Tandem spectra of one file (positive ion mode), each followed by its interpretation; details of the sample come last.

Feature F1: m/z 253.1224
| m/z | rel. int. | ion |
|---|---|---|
| 105.0339 | 8 | C7H5O+ |
| 175.0755 | 100 | C11H11O2+ (C6H6 lost) |
| 207.0806 | 15 | C15H11O+ (C2H6O lost) |
| 220.0887 | 6 |  |
| 235.1118 | 96 | C17H15O+ (H2O lost) |
| 253.1223 | 38 | C17H17O2+ (precursor) |
Annotation: C17H17O2+; most likely C17H16O2 as [M+H]+. No structure assigned. Estimated probability 0.99. Elutes at 563 s.

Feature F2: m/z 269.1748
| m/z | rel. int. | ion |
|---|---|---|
| 57.0706 | 14 | C4H9+ |
| 73.0654 | 9 | C4H9O+ |
| 95.0860 | 8 | C7H11+ |
| 109.1015 | 27 | C8H13+ |
| 125.0963 | 7 | C8H13O+ |
| 135.0805 | 14 | C9H11O+ |
| 137.0961 | 13 | C9H13O+ |
| 139.0754 | 18 | C8H11O2+ |
| 149.1326 | 17 | C11H17+ |
| 151.1482 | 18 | C11H19+ |
| 167.1431 | 12 | C11H19O+ |
| 191.1431 | 9 | C13H19O+ (C2H6O3 lost) |
| 193.1588 | 8 | C13H21O+ (C2H4O3 lost) |
| 195.1380 | 100 | C12H19O2+ (C3H6O2 lost) |
Annotation: C15H25O4+; most likely C15H24O4 as [M+H]+. No structure assigned. Estimated probability 0.91. Elutes at 563 s.

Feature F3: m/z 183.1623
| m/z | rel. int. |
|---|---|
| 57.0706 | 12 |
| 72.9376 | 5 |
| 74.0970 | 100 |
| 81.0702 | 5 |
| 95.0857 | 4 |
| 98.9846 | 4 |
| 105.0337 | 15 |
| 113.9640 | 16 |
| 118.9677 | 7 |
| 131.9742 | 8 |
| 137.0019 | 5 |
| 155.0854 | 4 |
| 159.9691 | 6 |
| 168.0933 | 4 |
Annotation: Not annotated. Elutes at 566 s.

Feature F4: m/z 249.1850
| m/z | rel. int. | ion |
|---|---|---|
| 59.0498 | 20 | C3H7O+ |
| 69.0705 | 25 | C5H9+ |
| 95.0860 | 20 | C7H11+ |
| 107.0859 | 27 | C8H11+ |
| 121.1015 | 18 | C9H13+ |
| 133.1013 | 30 | C10H13+ |
| 147.1169 | 30 | C11H15+ |
| 163.1481 | 35 | C12H19+ (C4H6O2 lost) |
| 173.1324 | 27 | C13H17+ (C3H8O2 lost) |
| 189.1640 | 24 | C14H21+ (C2H4O2 lost) |
| 203.1794 | 30 | C15H23+ (CH2O2 lost) |
| 213.1638 | 66 | C16H21+ (2 H2O lost) |
| 231.1744 | 43 | C16H23O+ (H2O lost) |
| 249.1849 | 100 | C16H25O2+ (precursor) |
Annotation: The ion is C16H25O2+. Estimated probability 1.00. Elutes at 567 s.

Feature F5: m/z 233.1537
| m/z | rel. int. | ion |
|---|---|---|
| 107.0859 | 7 | C8H11+ |
| 111.0444 | 100 | C6H7O2+ |
| 121.1015 | 10 | C9H13+ |
| 129.0552 | 14 |  |
| 133.1011 | 7 | C10H13+ |
| 145.1014 | 9 | C11H13+ (C4H8O2 lost) |
| 149.0962 | 31 | C10H13O+ (C5H8O lost) |
| 151.0758 | 16 | C9H11O2+ (C6H10 lost) |
| 173.1330 | 14 | C13H17+ (C2H4O2 lost) |
| 187.1478 | 8 | C14H19+ (CH2O2 lost) |
| 205.1588 | 12 | C14H21O+ (CO lost) |
| 215.1427 | 9 | C15H19O+ (H2O lost) |
| 220.2805 | 8 |  |
| 233.1537 | 49 | C15H21O2+ (precursor) |
Annotation: The ion is C15H21O2+. Estimated probability 1.00. Elutes at 568 s.

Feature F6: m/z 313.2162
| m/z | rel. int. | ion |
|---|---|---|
| 69.0705 | 20 | C5H9+ |
| 105.0338 | 38 | C7H5O+ |
| 115.0756 | 25 | C6H11O2+ |
| 147.1169 | 86 | C11H15+ |
| 157.1014 | 23 | C12H13+ |
| 169.1013 | 63 | C13H13+ |
| 171.1169 | 29 | C13H15+ |
| 173.1327 | 34 | C13H17+ |
| 183.1168 | 23 | C14H15+ |
| 197.1327 | 20 | C15H17+ |
| 211.1481 | 90 | C16H19+ |
| 225.1640 | 76 | C17H21+ (C4H8O2 lost) |
| 267.2106 | 100 | C20H27+ (CH2O2 lost) |
| 313.2159 | 19 | C21H29O2+ (precursor) |
Annotation: The ion is C21H29O2+. Class: Prenol lipids. Estimated probability 1.00. Elutes at 569 s.

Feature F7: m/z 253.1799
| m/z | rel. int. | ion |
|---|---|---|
| 57.0706 | 38 | C4H9+ |
| 81.0340 | 4 |  |
| 95.0497 | 7 | C6H7O+ |
| 97.0289 | 19 | C5H5O2+ |
| 99.0444 | 7 | C5H7O2+ |
| 105.0338 | 7 | C7H5O+ |
| 123.0443 | 15 | C7H7O2+ |
| 137.0965 | 3 |  |
| 141.0547 | 72 | C7H9O3+ |
| 151.1119 | 6 | C10H15O+ |
| 179.1067 | 27 | C11H15O2+ (C4H10O lost) |
| 197.1173 | 100 | C11H17O3+ (C4H8 lost) |
| 253.1820 | 4 | C15H25O3+ (precursor) |
Annotation: C15H25O3+; most likely C15H24O3 as [M+H]+. No structure assigned. Estimated probability 0.95. Elutes at 570 s.
Possible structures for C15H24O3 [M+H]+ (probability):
- 5,7-ditert-butyl-8-oxabicyclo[3.2.1]octane-3,6-dione, CC(C)(C)C1C(=O)C2(C(C)(C)C)CC(=O)CC1O2, p=0.09
- CC(C)(C)CC(=O)C=CC=CC(=O)OC(C)(C)C (in silico), p=0.04
- none of these, p=0.87

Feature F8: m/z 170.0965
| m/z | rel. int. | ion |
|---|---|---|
| 55.9351 | 1 |  |
| 92.0499 | 13 | C6H6N+ (C6H6 lost) |
| 93.0577 | 12 | C6H7N+• |
| 128.9509 | 5 |  |
| 146.9614 | 3 |  |
| 146.9813 | 1 |  |
| 153.0697 | 1 | C12H9+ (NH3 lost) |
| 170.0964 | 100 | C12H12N+ (precursor) |
Annotation: The ion is C12H12N+. Class: Benzene and substituted derivatives. Estimated probability 1.00. Elutes at 571 s.

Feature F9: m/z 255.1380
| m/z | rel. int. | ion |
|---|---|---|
| 91.0547 | 21 | C7H7+ |
| 105.0339 | 100 | C7H5O+ |
| 115.0545 | 20 | C9H7+ |
| 131.0857 | 10 | C10H11+ |
| 149.0963 | 7 | C10H13O+ |
| 159.0806 | 16 | C11H11O+ (C6H8O lost) |
| 163.0755 | 8 | C10H11O2+ (C7H8 lost) |
| 194.1093 | 18 | C15H14+• |
| 199.0753 | 8 | C13H11O2+ (C4H8 lost) |
| 209.1326 | 38 | C16H17+ (CH2O2 lost) |
| 222.1041 | 39 | C16H14O+• |
| 227.1431 | 10 | C16H19O+ (CO lost) |
| 237.1276 | 21 | C17H17O+ (H2O lost) |
| 255.1388 | 19 | C17H19O2+ (precursor) |
Annotation: The ion is C17H19O2+. Estimated probability 1.00. Elutes at 571 s.

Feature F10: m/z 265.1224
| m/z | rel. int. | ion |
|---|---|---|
| 79.0547 | 3 | C6H7+ |
| 81.0704 | 4 | C6H9+ |
| 95.0862 | 4 | C7H11+ |
| 109.1012 | 3 |  |
| 119.0856 | 2 | C9H11+ |
| 123.1172 | 3 |  |
| 209.0598 | 24 | C14H9O2+ (C4H8 lost) |
| 218.0724 | 3 |  |
| 219.0793 | 6 |  |
| 237.0911 | 44 | C16H13O2+ (C2H4 lost) |
| 247.1089 | 3 |  |
| 249.0919 | 4 | C17H13O2+ (CH4 lost) |
| 250.1000 | 3 |  |
| 265.1224 | 100 | C18H17O2+ (precursor) |
Annotation: The ion is C18H17O2+. Estimated probability 0.99. Elutes at 573 s.

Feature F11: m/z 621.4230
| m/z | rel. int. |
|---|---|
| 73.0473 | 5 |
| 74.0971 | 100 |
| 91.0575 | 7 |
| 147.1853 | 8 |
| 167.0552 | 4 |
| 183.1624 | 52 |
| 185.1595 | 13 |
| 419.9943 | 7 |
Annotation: Not annotated. Elutes at 576 s.

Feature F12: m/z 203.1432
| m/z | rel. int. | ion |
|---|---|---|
| 69.0705 | 49 | C5H9+ |
| 95.0496 | 31 | C6H7O+ |
| 97.0652 | 18 | C6H9O+ |
| 105.0703 | 26 | C8H9+ (C6H10O lost) |
| 107.0859 | 19 | C8H11+ (C6H8O lost) |
| 119.0858 | 31 | C9H11+ (C5H8O lost) |
| 133.1012 | 19 | C10H13+ (C4H6O lost) |
| 143.0857 | 24 | C11H11+ (C3H8O lost) |
| 145.1012 | 25 | C11H13+ (C3H6O lost) |
| 157.1013 | 46 | C12H13+ (C2H6O lost) |
| 159.1169 | 35 | C12H15+ (C2H4O lost) |
| 170.1091 | 20 | C13H14+• |
| 185.1326 | 32 | C14H17+ (H2O lost) |
| 203.1432 | 100 | C14H19O+ (precursor) |
Annotation: The ion is C14H19O+. Estimated probability 1.00. Elutes at 580 s.

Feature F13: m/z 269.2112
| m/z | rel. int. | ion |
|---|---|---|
| 57.0706 | 88 | C4H9+ |
| 67.0549 | 30 | C5H7+ |
| 69.0705 | 24 | C5H9+ |
| 71.0862 | 72 | C5H11+ |
| 81.0705 | 40 | C6H9+ |
| 83.0860 | 21 | C6H11+ |
| 85.1018 | 63 | C6H13+ |
| 93.0703 | 22 | C7H9+ |
| 95.0860 | 100 | C7H11+ |
| 109.1016 | 28 | C8H13+ |
| 121.1014 | 27 | C9H13+ |
| 169.1588 | 56 | C11H21O+ |
| 209.1902 | 68 | C14H25O+ (C2H4O2 lost) |
| 269.2135 | 60 | C16H29O3+ (precursor) |
Annotation: The ion is C16H29O3+. Estimated probability 1.00. Elutes at 581 s.

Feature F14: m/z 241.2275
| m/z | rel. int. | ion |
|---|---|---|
| 57.0706 | 5 | C4H9+ |
| 71.0860 | 3 |  |
| 88.0759 | 8 | C4H10NO+ |
| 102.0915 | 5 | C5H12NO+ |
| 157.1012 | 5 |  |
| 171.1163 | 4 |  |
| 185.0964 | 3 |  |
| 195.1170 | 6 |  |
| 200.2010 | 100 | C12H26NO+ (C2H3N lost) |
| 223.1121 | 7 |  |
Annotation: The ion is C14H29N2O+. Estimated probability 0.95. Elutes at 582 s.

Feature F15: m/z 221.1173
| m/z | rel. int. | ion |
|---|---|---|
| 57.0706 | 58 | C4H9+ |
| 95.0857 | 3 |  |
| 119.0494 | 4 | C8H7O+ |
| 133.1013 | 4 |  |
| 147.0441 | 100 | C9H7O2+ (C4H10O lost) |
| 165.0547 | 36 | C9H9O3+ (C4H8 lost) |
| 175.1478 | 3 |  |
| 203.1067 | 14 | C13H15O2+ (H2O lost) |
Annotation: The ion is C13H17O3+. Class: Cinnamic acids and derivatives. Estimated probability 1.00. Elutes at 582 s.

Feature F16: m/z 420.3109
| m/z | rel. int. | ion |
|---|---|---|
| 57.0705 | 19 | C4H9+ |
| 71.0860 | 19 | C5H11+ |
| 72.0891 | 6 |  |
| 72.9335 | 5 |  |
| 74.0970 | 100 | C4H12N+ |
| 85.1016 | 10 | C6H13+ |
| 149.0227 | 16 |  |
| 150.0269 | 8 |  |
| 173.9991 | 5 |  |
Annotation: The ion is C25H42NO4+. Estimated probability 0.98. Elutes at 582 s.

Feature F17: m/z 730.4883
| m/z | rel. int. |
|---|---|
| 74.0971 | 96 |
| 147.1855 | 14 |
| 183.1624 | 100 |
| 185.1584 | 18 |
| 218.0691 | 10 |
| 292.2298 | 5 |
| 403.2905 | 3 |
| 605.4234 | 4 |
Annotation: Not annotated. Elutes at 583 s.

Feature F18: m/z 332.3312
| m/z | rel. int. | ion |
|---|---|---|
| 58.0658 | 37 | C3H8N+ |
| 67.0548 | 6 | C5H7+ |
| 69.0704 | 4 | C5H9+ |
| 79.0549 | 4 | C6H7+ |
| 81.0704 | 9 | C6H9+ |
| 83.0859 | 5 | C6H11+ |
| 91.0547 | 96 | C7H7+ |
| 93.0702 | 5 | C7H9+ |
| 95.0862 | 10 | C7H11+ |
| 107.0857 | 7 | C8H11+ |
| 121.1016 | 6 | C9H13+ |
| 135.1170 | 6 | C10H15+ |
| 240.2686 | 42 | C16H34N+ (C7H8 lost) |
| 332.3314 | 100 | C23H42N+ (precursor) |
Annotation: [M]+ of C23H42N: Benzyl-dimethyl-tetradecylammonium, CCCCCCCCCCCCCC[N+](C)(C)Cc1ccccc1, or an isomer much like it. Class: Benzene and substituted derivatives. Estimated probability 0.93. Elutes at 583 s.
Possible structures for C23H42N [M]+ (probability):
- Benzyl-dimethyl-tetradecylammonium, CCCCCCCCCCCCCC[N+](C)(C)Cc1ccccc1, p=0.93
- none of these, p=0.07

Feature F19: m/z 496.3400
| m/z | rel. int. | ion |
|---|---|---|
| 57.0705 | 5 | C4H9+ |
| 60.0815 | 9 | C3H10N+ |
| 74.0970 | 37 | C4H12N+ |
| 86.0969 | 25 | C5H12N+ |
| 104.1074 | 78 | C5H14NO+ |
| 124.9998 | 10 | C2H6O4P+ |
| 184.0735 | 100 | C5H15NO4P+ |
| 217.2394 | 19 |  |
| 303.3246 | 5 |  |
| 478.3249 | 5 |  |
| 496.3358 | 3 | C24H51NO7P+ (precursor) |
Annotation: lysophosphatidylcholine; LPC 16:0; C24H50NO7P; [M+H]+. Elutes at 587 s.

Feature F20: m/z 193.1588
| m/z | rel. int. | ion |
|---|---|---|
| 57.0706 | 12 | C4H9+ |
| 69.0705 | 13 | C5H9+ |
| 81.0705 | 11 | C6H9+ |
| 83.0861 | 10 | C6H11+ |
| 93.0703 | 11 | C7H9+ |
| 95.0860 | 26 | C7H11+ (C6H10O lost) |
| 107.0859 | 26 | C8H11+ (C5H10O lost) |
| 109.1015 | 41 | C8H13+ (C5H8O lost) |
| 119.0858 | 18 | C9H11+ (C4H10O lost) |
| 133.1013 | 11 | C10H13+ (C3H8O lost) |
| 135.1169 | 10 | C10H15+ (C3H6O lost) |
| 137.0962 | 100 | C9H13O+ (C4H8 lost) |
| 175.1483 | 10 | C13H19+ (H2O lost) |
| 193.1588 | 91 | C13H21O+ (precursor) |
Annotation: C13H21O+; most likely C13H20O as [M+H]+. No structure assigned. Estimated probability 0.80. Elutes at 588 s.
Possible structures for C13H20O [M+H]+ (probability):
- beta-ionone, CC(=O)C=CC1=C(C)CCCC1(C)C, p=0.29
- 2-methyl-3-(2,6,6-trimethylcyclohex-2-en-1-yl)prop-2-enal, CC(C=O)=CC1C(C)=CCCC1(C)C, p=0.04
- 3a,6-dimethyl-6a-propan-2-yl-3,4-dihydro-1H-pentalen-2-one, CC1=CCC2(C)CC(=O)CC12C(C)C, p=0.04
- CC(C)=C1CCC2(C)CC(=O)CC12C, p=0.03
- none of these, p=0.60

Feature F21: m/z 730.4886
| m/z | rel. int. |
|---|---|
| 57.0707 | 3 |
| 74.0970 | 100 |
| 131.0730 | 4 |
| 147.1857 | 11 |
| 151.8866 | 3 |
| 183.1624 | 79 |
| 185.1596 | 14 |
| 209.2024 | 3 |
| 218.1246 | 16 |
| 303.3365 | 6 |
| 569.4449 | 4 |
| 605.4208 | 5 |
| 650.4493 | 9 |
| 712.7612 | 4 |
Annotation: No confident match or formula. Elutes at 588 s.

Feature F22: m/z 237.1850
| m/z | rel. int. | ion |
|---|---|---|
| 57.0706 | 40 | C4H9+ |
| 81.0704 | 12 | C6H9+ |
| 83.0861 | 49 | C6H11+ |
| 85.0289 | 100 | C4H5O2+ |
| 95.0860 | 16 | C7H11+ |
| 97.1014 | 11 | C7H13+ |
| 121.1017 | 24 | C9H13+ |
| 123.1171 | 56 | C9H15+ |
| 125.0600 | 27 | C7H9O2+ |
| 139.1121 | 22 | C9H15O+ (C6H10O lost) |
| 151.1119 | 18 | C10H15O+ (C5H10O lost) |
| 181.1225 | 49 | C11H17O2+ (C4H8 lost) |
| 219.1750 | 13 | C15H23O+ (H2O lost) |
| 237.1852 | 57 | C15H25O2+ (precursor) |
Annotation: The ion is C15H25O2+. Estimated probability 1.00. Elutes at 591 s.

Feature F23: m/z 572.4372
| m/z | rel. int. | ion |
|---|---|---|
| 57.0706 | 29 | C4H9+ |
| 71.0860 | 23 | C5H11+ |
| 73.0654 | 9 | C4H9O+ |
| 74.0971 | 58 |  |
| 85.1017 | 27 | C6H13+ |
| 87.0446 | 8 | C4H7O2+ |
| 89.0603 | 100 | C4H9O2+ |
| 133.0862 | 40 | C6H13O3+ |
| 177.1121 | 10 | C8H17O4+ |
| 209.8429 | 6 |  |
| 220.9078 | 12 |  |
| 283.0560 | 6 |  |
| 303.3268 | 6 |  |
| 423.4974 | 6 |  |
Annotation: The ion is C28H62NO10+. Class: Organooxygen compounds. Estimated probability 1.00. Elutes at 592 s.

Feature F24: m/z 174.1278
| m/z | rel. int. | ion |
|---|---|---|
| 92.9048 | 3 |  |
| 106.0654 | 3 | C7H8N+ (C5H8 lost) |
| 118.0654 | 15 | C8H8N+ (C4H8 lost) |
| 131.0731 | 3 |  |
| 132.0809 | 24 | C9H10N+ (C3H6 lost) |
| 133.9305 | 7 |  |
| 134.0964 | 5 | C9H12N+ (C3H4 lost) |
| 144.0808 | 3 | C10H10N+ (C2H6 lost) |
| 145.0890 | 6 | C10H11N+• |
| 146.0965 | 39 | C10H12N+ (C2H4 lost) |
| 151.9407 | 13 |  |
| 158.0962 | 3 | C11H12N+ (CH4 lost) |
| 159.1041 | 7 | C11H13N+• |
| 174.1278 | 100 | C12H16N+ (precursor) |
Annotation: The ion is C12H16N+. Estimated probability 1.00. Elutes at 593 s.
Possible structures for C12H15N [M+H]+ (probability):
- 2,2,4-Trimethyl-1,2-dihydroquinoline, CC1=CC(C)(C)Nc2ccccc21, p=0.27
- 4,4-dimethyl-2-methylidene-1,3-dihydroquinoline, C=C1CC(C)(C)c2ccccc2N1, p=0.17
- none of these, p=0.56

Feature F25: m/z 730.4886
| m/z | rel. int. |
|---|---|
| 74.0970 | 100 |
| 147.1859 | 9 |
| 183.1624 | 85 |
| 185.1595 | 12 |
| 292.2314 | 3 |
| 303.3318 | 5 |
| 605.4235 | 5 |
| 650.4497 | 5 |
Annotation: Not annotated. Elutes at 594 s.

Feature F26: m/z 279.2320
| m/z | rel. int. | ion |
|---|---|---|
| 57.0706 | 61 | C4H9+ |
| 67.0550 | 77 | C5H7+ |
| 69.0706 | 61 | C5H9+ |
| 71.0862 | 63 | C5H11+ |
| 81.0705 | 100 | C6H9+ |
| 83.0862 | 31 | C6H11+ |
| 93.0704 | 42 | C7H9+ |
| 95.0860 | 78 | C7H11+ |
| 107.0857 | 32 | C8H11+ |
| 109.1016 | 38 | C8H13+ |
| 121.1016 | 45 | C9H13+ |
| 123.1172 | 26 | C9H15+ |
| 135.1171 | 29 | C10H15+ |
| 153.1277 | 26 | C10H17O+ |
Annotation: The ion is C18H31O2+. Estimated probability 1.00. Elutes at 596 s.

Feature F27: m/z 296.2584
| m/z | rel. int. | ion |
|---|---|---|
| 55.0185 | 40 | C3H3O+ |
| 57.0706 | 32 | C4H9+ |
| 67.0549 | 73 | C5H7+ |
| 69.0705 | 100 | C5H9+ |
| 81.0705 | 82 | C6H9+ |
| 83.0861 | 62 | C6H11+ |
| 93.0705 | 44 | C7H9+ |
| 95.0861 | 80 | C7H11+ |
| 107.0859 | 52 | C8H11+ |
| 109.1014 | 50 | C8H13+ |
| 121.1015 | 45 | C9H13+ |
| 135.1171 | 63 | C10H15+ |
| 153.1276 | 92 | C10H17O+ |
| 279.2317 | 51 |  |
Annotation: The ion is C18H34NO2+. Estimated probability 1.00. Elutes at 597 s.

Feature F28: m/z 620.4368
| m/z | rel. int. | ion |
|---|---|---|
| 57.0706 | 64 | C4H9+ |
| 74.0970 | 3 |  |
| 87.0446 | 15 | C4H7O2+ |
| 89.0602 | 100 | C4H9O2+ |
| 93.0704 | 3 |  |
| 121.0650 | 24 | C8H9O+ |
| 133.0861 | 48 | C6H13O3+ |
| 147.0805 | 13 | C10H11O+ |
| 149.0961 | 5 | C10H13O+ |
| 165.0911 | 13 | C10H13O2+ |
| 177.1125 | 10 | C8H17O4+ |
| 209.1179 | 4 | C12H17O3+ |
| 233.1900 | 27 | C16H25O+ |
| 277.2162 | 25 | C18H29O2+ |
Annotation: C32H62NO10+; most likely C32H58O10 as [M+NH4]+. No structure assigned. Estimated probability 0.99. Elutes at 598 s.
Possible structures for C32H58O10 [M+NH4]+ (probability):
- Igepal CA, CC(C)(C)CC(C)(C)c1ccc(OCCOCCOCCOCCOCCOCCOCCOCCOCCO)cc1, p=0.48
- CCCCCCCCc1ccc(OCCOCCOCCOCCOCCOCCOCCOCCOCCO)cc1, p=0.10
- none of these, p=0.42

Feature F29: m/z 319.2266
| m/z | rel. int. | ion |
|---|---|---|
| 69.0705 | 11 | C5H9+ |
| 81.0704 | 9 | C6H9+ |
| 95.0860 | 12 | C7H11+ |
| 109.1015 | 18 | C8H13+ |
| 139.0754 | 7 | C8H11O2+ |
| 147.1169 | 13 | C11H15+ |
| 149.0960 | 13 | C10H13O+ |
| 165.1274 | 25 | C11H17O+ |
| 191.1431 | 21 | C13H19O+ |
| 217.1588 | 12 | C15H21O+ |
| 255.2107 | 38 | C19H27+ (CH2O2 + H2O lost) |
| 273.2211 | 22 |  |
| 301.2159 | 8 |  |
| 319.2265 | 100 | C20H31O3+ (precursor) |
Annotation: C20H31O3+; most likely C20H30O3 as [M+H]+. No structure assigned. Class: Prenol lipids. Estimated probability 0.94. Elutes at 602 s.

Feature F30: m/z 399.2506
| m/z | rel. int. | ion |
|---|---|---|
| 55.0549 | 33 | C4H7+ |
| 57.0706 | 100 | C4H9+ |
| 59.0498 | 8 | C3H7O+ |
| 83.0861 | 30 | C6H11+ |
| 98.9846 | 20 | H4O4P+ |
| 101.0965 | 50 | C6H13O+ |
| 125.0000 | 6 | C2H6O4P+ |
| 143.0104 | 15 | C2H8O5P+ |
| 199.0730 | 46 | C6H16O5P+ |
| 299.1617 | 6 |  |
Annotation: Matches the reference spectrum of Tri(butoxyethyl)phosphate. Formula C18H39O7P, ion [M+H]+, structure CCCCOCCOP(=O)(OCCOCCCC)OCCOCCCC. (Organic phosphoric acids and derivatives). Elutes at 604 s.

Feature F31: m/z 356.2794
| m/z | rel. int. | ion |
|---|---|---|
| 57.0706 | 83 | C4H9+ |
| 73.0477 | 6 |  |
| 74.0972 | 32 |  |
| 89.0603 | 51 |  |
| 93.0703 | 7 | C7H9+ |
| 95.0857 | 6 | C7H11+ |
| 121.0650 | 100 | C8H9O+ |
| 133.0861 | 27 |  |
| 139.0754 | 12 | C8H11O2+ |
| 165.0913 | 58 | C10H13O2+ |
| 218.1361 | 24 |  |
| 227.1281 | 68 | C12H19O4+ |
| 310.0473 | 7 |  |
| 320.2554 | 90 |  |
Annotation: The ion is C20H38NO4+. Class: Benzene and substituted derivatives. Estimated probability 0.98. Elutes at 604 s.

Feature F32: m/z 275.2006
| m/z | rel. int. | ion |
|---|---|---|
| 57.0706 | 34 | C4H9+ |
| 145.0650 | 11 | C10H9O+ |
| 163.0754 | 84 | C10H11O2+ |
| 219.1381 | 100 | C14H19O2+ (C4H8 lost) |
| 275.2005 | 41 | C18H27O2+ (precursor) |
Annotation: C18H27O2+; most likely C18H26O2 as [M+H]+. No structure assigned. Class: Benzene and substituted derivatives. Estimated probability 0.92. Elutes at 608 s.
Possible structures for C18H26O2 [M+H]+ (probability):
- 4-(3,5-ditert-butyl-4-hydroxyphenyl)but-3-en-2-one, CC(=O)C=Cc1cc(C(C)(C)C)c(O)c(C(C)(C)C)c1, p=0.20
- 3-(3,5-ditert-butyl-4-hydroxyphenyl)-2-methylprop-2-enal, CC(C=O)=Cc1cc(C(C)(C)C)c(O)c(C(C)(C)C)c1, p=0.15
- none of these, p=0.65

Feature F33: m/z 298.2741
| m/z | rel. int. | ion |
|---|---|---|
| 57.0705 | 83 | C4H9+ |
| 67.0546 | 38 | C5H7+ |
| 69.0705 | 60 | C5H9+ |
| 71.0859 | 75 | C5H11+ |
| 74.0970 | 36 | C4H12N+ |
| 81.0705 | 100 | C6H9+ |
| 83.0858 | 51 | C6H11+ |
| 95.0858 | 81 | C7H11+ |
| 97.1016 | 36 | C7H13+ |
| 109.1013 | 60 | C8H13+ |
| 141.1275 | 45 | C9H17O+ |
| 245.2242 | 29 |  |
| 263.2372 | 30 | C18H31O+ (H2O + NH3 lost) |
| 284.0301 | 39 |  |
Annotation: The ion is C18H36NO2+. Class: Fatty Acyls. Estimated probability 1.00. Elutes at 609 s.
Possible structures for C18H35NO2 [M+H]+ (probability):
- 10-oxooctadecanamide, CCCCCCCCC(=O)CCCCCCCCC(N)=O, p=0.31
- none of these, p=0.69

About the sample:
Source given for the study: environmental samples
MS platform: Q Exactive HF
Preparation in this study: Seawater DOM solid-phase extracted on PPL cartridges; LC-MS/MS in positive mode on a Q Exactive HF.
Method: LC-MS/MS positive mode, Q Exactive HF
Setting: incubation experiment E1
Extract: PPL solid-phase extraction
Material: seawater dissolved organic matter
Title: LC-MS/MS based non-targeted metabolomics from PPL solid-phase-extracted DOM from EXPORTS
Keywords: DOM, LC-MS/MS
Repository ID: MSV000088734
